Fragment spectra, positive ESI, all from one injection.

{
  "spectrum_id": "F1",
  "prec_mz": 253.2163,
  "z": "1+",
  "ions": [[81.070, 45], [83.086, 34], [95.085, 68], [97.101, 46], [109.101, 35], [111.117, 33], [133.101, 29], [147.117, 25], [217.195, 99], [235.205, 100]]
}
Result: Ion formula C16H29O2+; adduct and structure open. Retention 718 s.
Assigned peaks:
81.070 C6H9+
83.086 C6H11+
95.085 C7H11+
97.101 C7H13+
109.101 C8H13+
111.117 C8H15+
133.101 C10H13+
217.195 C16H25+ (2 H2O lost)
235.205 C16H27O+ (H2O lost)

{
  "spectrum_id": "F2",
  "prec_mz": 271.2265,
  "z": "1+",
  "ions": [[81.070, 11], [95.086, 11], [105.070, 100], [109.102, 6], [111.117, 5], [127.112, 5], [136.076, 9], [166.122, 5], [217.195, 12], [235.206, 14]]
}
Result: Ion formula C16H31O3+; adduct and structure open. Retention 790 s.
Assigned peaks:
81.070 C6H9+
95.086 C7H11+
105.070 C8H9+
109.102 C8H13+
111.117 C8H15+
127.112 C8H15O+
217.195 C16H25+ (3 H2O lost)
235.206 C16H27O+ (2 H2O lost)

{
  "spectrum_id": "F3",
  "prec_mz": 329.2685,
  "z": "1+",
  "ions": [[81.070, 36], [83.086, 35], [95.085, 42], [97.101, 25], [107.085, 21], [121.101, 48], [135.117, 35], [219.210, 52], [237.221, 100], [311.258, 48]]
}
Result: Likely formula C19H36O4 ([M+H]+, ion C19H37O4+). Class: Glycerolipids. Retention 870 s.
Assigned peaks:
81.070 C6H9+
83.086 C6H11+
95.085 C7H11+
97.101 C7H13+
107.085 C8H11+
121.101 C9H13+
135.117 C10H15+
219.210 C16H27+
237.221 C16H29O+ (C3H8O3 lost)
311.258 C19H35O3+ (H2O lost)

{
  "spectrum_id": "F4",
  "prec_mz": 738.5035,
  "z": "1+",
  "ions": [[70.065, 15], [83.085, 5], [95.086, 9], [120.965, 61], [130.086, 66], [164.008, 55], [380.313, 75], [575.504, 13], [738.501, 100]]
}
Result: [M+Na]+ of PE 34:2, C39H74NO8P. Retention 1027 s.
Assigned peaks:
70.065 C4H8N+
83.085 C6H11+
95.086 C7H11+
130.086 C6H12NO2+
164.008 C2H8NNaO4P+
380.313 C21H43NNaO3+
575.504 C37H67O4+
738.501 C39H74NNaO8P+ (precursor)

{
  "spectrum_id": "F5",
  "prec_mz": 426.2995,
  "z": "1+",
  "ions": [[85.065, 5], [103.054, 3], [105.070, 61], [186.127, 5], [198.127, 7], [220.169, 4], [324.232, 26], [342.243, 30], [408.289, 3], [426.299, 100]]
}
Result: Ion formula C27H40NO3+; adduct and structure open. Retention 947 s.
Assigned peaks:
85.065 C5H9O+
103.054 C8H7+
105.070 C8H9+
186.127 C13H16N+
198.127 C14H16N+
220.169 C14H22NO+
324.232 C22H30NO+
342.243 C22H32NO2+ (C5H8O lost)
408.289 C27H38NO2+ (H2O lost)
426.299 C27H40NO3+ (precursor)

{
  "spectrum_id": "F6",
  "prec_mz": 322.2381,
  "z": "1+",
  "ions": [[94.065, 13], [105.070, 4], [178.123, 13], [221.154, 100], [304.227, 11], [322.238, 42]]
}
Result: Ion formula C19H32NO3+; adduct and structure open. Retention 772 s.
Assigned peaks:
94.065 C6H8N+
105.070 C8H9+
178.123 C11H16NO+
221.154 C14H21O2+
304.227 C19H30NO2+ (H2O lost)
322.238 C19H32NO3+ (precursor)

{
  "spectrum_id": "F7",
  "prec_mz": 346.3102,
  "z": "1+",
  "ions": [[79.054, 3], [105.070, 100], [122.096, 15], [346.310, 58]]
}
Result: Likely formula C23H39NO ([M+H]+, ion C23H40NO+). Class: Fatty Acyls. Retention 1041 s.
Assigned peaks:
105.070 C8H9+
122.096 C8H12N+
346.310 C23H40NO+ (precursor)

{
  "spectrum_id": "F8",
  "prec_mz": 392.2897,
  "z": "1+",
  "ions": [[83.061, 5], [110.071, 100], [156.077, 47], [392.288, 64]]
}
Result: Likely formula C22H37N3O3 ([M+H]+, ion C22H38N3O3+). Class: Carboxylic acids and derivatives. Retention 701 s.
Assigned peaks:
83.061 C4H7N2+
110.071 C5H8N3+
156.077 C6H10N3O2+
392.288 C22H38N3O3+ (precursor)

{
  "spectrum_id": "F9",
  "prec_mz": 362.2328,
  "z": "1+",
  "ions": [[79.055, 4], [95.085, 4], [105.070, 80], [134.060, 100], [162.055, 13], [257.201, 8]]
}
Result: Ion formula C21H32NO4+; adduct and structure open. Class: Carboxylic acids and derivatives. Retention 724 s.
Assigned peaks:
79.055 C6H7+
95.085 C7H11+
105.070 C8H9+
134.060 C8H8NO+
162.055 C9H8NO2+

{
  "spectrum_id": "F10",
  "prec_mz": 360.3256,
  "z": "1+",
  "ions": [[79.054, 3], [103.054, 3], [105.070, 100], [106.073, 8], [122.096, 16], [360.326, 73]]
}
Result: Neutral formula C24H41NO ([M+H]+); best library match C16 0 N-Acyl 2-phenylethylamine, SMILES CCCCCCCCCCCCCCCC(=O)NCCc1ccccc1. The spectrum does not place double bonds or branches. Compound class: Fatty Acyls. Retention 1084 s.
Assigned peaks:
103.054 C8H7+
105.070 C8H9+
122.096 C8H12N+
360.326 C24H42NO+ (precursor)

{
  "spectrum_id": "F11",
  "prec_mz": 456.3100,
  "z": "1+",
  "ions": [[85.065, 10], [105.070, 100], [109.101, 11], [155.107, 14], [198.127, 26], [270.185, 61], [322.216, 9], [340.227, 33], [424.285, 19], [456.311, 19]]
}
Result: Likely formula C28H41NO4 ([M+H]+, ion C28H42NO4+). Retention 935 s.
Assigned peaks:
85.065 C5H9O+
105.070 C8H9+
109.101 C8H13+
155.107 C9H15O2+
198.127 C14H16N+
270.185 C18H24NO+
322.216 C22H28NO+
340.227 C22H30NO2+
424.285 C27H38NO3+ (CH4O lost)
456.311 C28H42NO4+ (precursor)

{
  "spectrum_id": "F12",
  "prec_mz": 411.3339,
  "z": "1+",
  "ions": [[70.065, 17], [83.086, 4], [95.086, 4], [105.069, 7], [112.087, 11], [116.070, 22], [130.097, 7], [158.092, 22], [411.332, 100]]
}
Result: Likely formula C22H42N4O3 ([M+H]+, ion C22H43N4O3+). Class: Carboxylic acids and derivatives. Retention 714 s.
Assigned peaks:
70.065 C4H8N+
83.086 C6H11+
95.086 C7H11+
105.069 C8H9+
112.087 C5H10N3+
116.070 C5H10NO2+
130.097 C5H12N3O+
158.092 C6H12N3O2+
411.332 C22H43N4O3+ (precursor)

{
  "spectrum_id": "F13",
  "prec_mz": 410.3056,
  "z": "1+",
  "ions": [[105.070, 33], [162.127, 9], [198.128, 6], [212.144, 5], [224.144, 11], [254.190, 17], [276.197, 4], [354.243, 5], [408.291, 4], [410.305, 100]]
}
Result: Ion formula C27H40NO2+; adduct and structure open. Retention 1010 s.
Assigned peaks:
105.070 C8H9+
162.127 C11H16N+
198.128 C14H16N+
212.144 C15H18N+
224.144 C16H18N+
254.190 C18H24N+
354.243 C23H32NO2+ (C4H8 lost)
410.305 C27H40NO2+ (precursor)

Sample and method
Source: Pseudoalteromonas
Mass spectrometer: impact II
Strain: DL2-H3
Medium: agar
Extract: Wet
Project: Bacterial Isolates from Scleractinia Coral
